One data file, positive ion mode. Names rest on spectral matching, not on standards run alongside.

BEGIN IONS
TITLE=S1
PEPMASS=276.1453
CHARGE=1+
230.1395 100 C11H20NO4+ (CH2O2 lost)
161.0693 34
212.1283 33 C11H18NO3+ (CH2O2 + H2O lost)
258.1355 30 C12H20NO5+ (H2O lost)
86.0976 26 C5H12N+
128.1075 20 C7H14NO+
143.0595 17
112.0402 15 C5H6NO2+
87.0324 14
97.0297 13 C5H5O2+
88.0394 10 C3H6NO2+
164.1071 9 C10H14NO+
231.1437 9
143.1176 9
276.1447 9 C12H22NO6+ precursor
127.0389 8 C6H7O3+
170.1193 7 C9H16NO2+
156.0660 7 C7H10NO3+
138.0546 7 C7H8NO2+
210.1130 7 C11H16NO3+ (CH6O3 lost)
98.0972 7 C6H12N+
140.1085 7 C8H14NO+
END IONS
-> Composition C12H22NO6+; not identified further. Likely class: Carboxylic acids and derivatives. (p = 1.00). Eluted at 22 s.

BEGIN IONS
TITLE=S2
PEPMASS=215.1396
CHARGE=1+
116.0710 100 C5H10NO2+ from *N1CCCC1C(=O)O
70.0663 60 C4H8N+ pyrrolinium (proline/pyrrolidine immonium)
72.0817 32 C4H10N+ valine immonium
117.0748 4
86.0985 4
125.0706 4 C6H9N2O+ (C4H10O2 lost)
71.0691 2
132.1029 2
END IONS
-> Level 2: Valylproline | C10H18N2O3 | [M+H]+ | CC(C)C(N)C(=O)N1CCCC1C(=O)O. Class: Organic acids and derivatives / Carboxylic acids and derivatives. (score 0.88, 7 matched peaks). Eluted at 25 s.

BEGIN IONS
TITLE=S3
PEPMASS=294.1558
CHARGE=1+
230.1395 100 C11H20NO4+ (CH2O2 + H2O lost)
116.0714 47 C5H10NO2+
72.0821 43 C4H10N+
258.1349 40 C12H20NO5+ (2 H2O lost)
212.1287 33 C11H18NO3+ (CH6O4 lost)
217.1548 28
215.1398 27
136.0764 24 C8H10NO+
161.0688 23
276.1456 18 C12H22NO6+ (H2O lost)
210.1128 15 C11H16NO3+ (CH8O4 lost)
128.1081 14 C7H14NO+
88.0402 13 C3H6NO2+
143.0584 12
86.0974 12 C5H12N+
231.1429 11
87.0324 10
168.1028 10 C9H14NO2+
164.1085 9 C10H14NO+
118.0876 8 C5H12NO2+
70.0667 8
120.0809 7 C8H10N+
END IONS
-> Ion C12H24NO7+, likely [M+H]+ of C12H23NO7; structure open. (p = 0.98). Eluted at 27 s.
Structure candidates for C12H23NO7 [M+H]+, most likely first: CCC(C)C(NC(C=O)C(O)C(O)C(O)CO)C(=O)O (in silico) 7%; CC(C)CC(NC(C=O)C(O)C(O)C(O)CO)C(=O)O 6%; none of these 87%

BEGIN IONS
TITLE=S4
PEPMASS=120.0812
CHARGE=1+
103.0546 100 C8H7+ (NH3 lost)
91.0549 42 C7H7+ (CH3N lost)
105.0454 25
77.0400 17
120.0812 15 C8H10N+ precursor
118.0656 10
102.0464 9
95.0512 9
104.0575 7
92.0582 3
93.0693 3
81.0341 3
106.0489 2
END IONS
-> Composition C8H10N+; not identified further. (p = 1.00). Eluted at 28 s.

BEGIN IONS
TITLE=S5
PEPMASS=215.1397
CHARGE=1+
116.0710 100 C5H10NO2+ from *N1CCCC1C(=O)O
70.0666 47
72.0822 35
117.0746 5
71.0704 2
END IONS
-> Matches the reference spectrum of Valylproline. Formula C10H18N2O3, ion [M+H]+, structure CC(C)C(N)C(=O)N1CCCC1C(=O)O. Class: Organic acids and derivatives > Carboxylic acids and derivatives. Eluted at 29 s.

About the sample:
Organism: Bacteroides vulgatus
Acquired on: impact HD
Study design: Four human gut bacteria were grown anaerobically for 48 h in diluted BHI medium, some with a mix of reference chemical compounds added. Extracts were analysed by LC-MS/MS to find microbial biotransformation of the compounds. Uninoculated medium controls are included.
Extract: methanol-water (1:1)
Treatment: reference chemical compound mix
Medium: diluted BHI
Material: bacterial culture
Time: 48 h
Strain: ATCC 8482
Setting: anaerobic
Project: Human Gut Bacteria Pilot Biotransformation 48h
Repository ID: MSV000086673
